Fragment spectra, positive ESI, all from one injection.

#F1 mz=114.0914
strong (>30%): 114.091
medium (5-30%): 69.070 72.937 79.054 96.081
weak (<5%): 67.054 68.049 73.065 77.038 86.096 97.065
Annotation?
Tentative: Aminocaproic acid (C6H13NO2, [M+H-H2O]+), NCCCCCC(=O)O, or a close isomer. (Lipids and lipid-like molecules / Fatty Acyls). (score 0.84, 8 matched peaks). Observed at 90 s.
Peaks: m/z 114.091 precursor; m/z 97.065 C6H9O+; m/z 96.081 C6H10N+; m/z 86.096 C5H12N+; m/z 79.054 C6H7+; m/z 69.070 C5H9+; m/z 68.049 C4H6N+; m/z 67.054 C5H7+

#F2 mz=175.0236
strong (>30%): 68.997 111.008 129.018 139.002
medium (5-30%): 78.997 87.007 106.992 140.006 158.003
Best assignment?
C6H6O6, [M+H]+: Aconitic acid or an isomer (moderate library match). O=C(O)C=C(CC(=O)O)C(=O)O. Class: Carboxylic acids and derivatives. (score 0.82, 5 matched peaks). Observed at 111 s.
Peaks: m/z 129.018 C5H5O4+; m/z 111.008 C5H3O3+; m/z 68.997 C3HO2+

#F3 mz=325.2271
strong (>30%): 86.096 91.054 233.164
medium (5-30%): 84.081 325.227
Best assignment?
Putatively Denatonium (C21H29N2O, [M]+): CC[N+](CC)(CC(=O)Nc1c(C)cccc1C)Cc1ccccc1 No standard was run, so an isomer is possible. Compound class: Organic acids and derivatives / Carboxylic acids and derivatives. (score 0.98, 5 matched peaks). Observed at 543 s.
Peaks: m/z 325.227 precursor; m/z 233.164 C14H21N2O+; m/z 91.054 C7H7+ benzyl/tropylium; m/z 86.096 C5H12N+; m/z 84.081 C5H10N+

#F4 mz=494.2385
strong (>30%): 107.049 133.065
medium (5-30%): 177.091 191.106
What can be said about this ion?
Putatively 1,7-bis(4-hydroxyphenyl)-5-[(2R,3R,4S,5S,6R)-3,4,5-trihydroxy-6-(hydroxymethyl)oxan-2-yl]oxyheptan-3-one (C25H32O9, [M+NH4]+): O=C(CCc1ccc(O)cc1)CC(CCc1ccc(O)cc1)OC1OC(CO)C(O)C(O)C1O Stereochemistry is not determined. Class: Diarylheptanoids. Observed at 563 s.
Peaks: m/z 191.106 C12H15O2+; m/z 177.091 C11H13O2+; m/z 133.065 C9H9O+; m/z 107.049 C7H7O+

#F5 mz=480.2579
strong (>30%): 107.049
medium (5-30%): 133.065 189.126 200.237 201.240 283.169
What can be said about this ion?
Tentative: 2-[1,7-bis(4-hydroxyphenyl)heptan-3-yloxy]-6-(hydroxymethyl)oxane-3,4,5-triol (C25H34O8, [M+NH4]+), OCC1OC(OC(CCCCc2ccc(O)cc2)CCc2ccc(O)cc2)C(O)C(O)C1O, or a close isomer. Belongs to Phenylpropanoids and polyketides > Diarylheptanoids. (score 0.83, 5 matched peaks). Observed at 585 s.
Peaks: m/z 283.169 C19H23O2+; m/z 189.126 C13H17O+; m/z 133.065 C9H9O+; m/z 107.049 C7H7O+

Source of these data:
Listed for the study as a whole: Bacteria, Fungi
MS platform: Q Exactive Plus
Preparation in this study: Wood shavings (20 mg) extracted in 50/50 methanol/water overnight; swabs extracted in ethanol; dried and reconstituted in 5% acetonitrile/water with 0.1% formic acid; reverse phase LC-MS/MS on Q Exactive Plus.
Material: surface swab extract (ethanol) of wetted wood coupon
Extract: ethanol swab extract
Method: reverse phase LC-MS/MS, Q Exactive Plus
Data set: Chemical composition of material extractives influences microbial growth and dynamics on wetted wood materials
Tags: metabolomics, built environment, wood
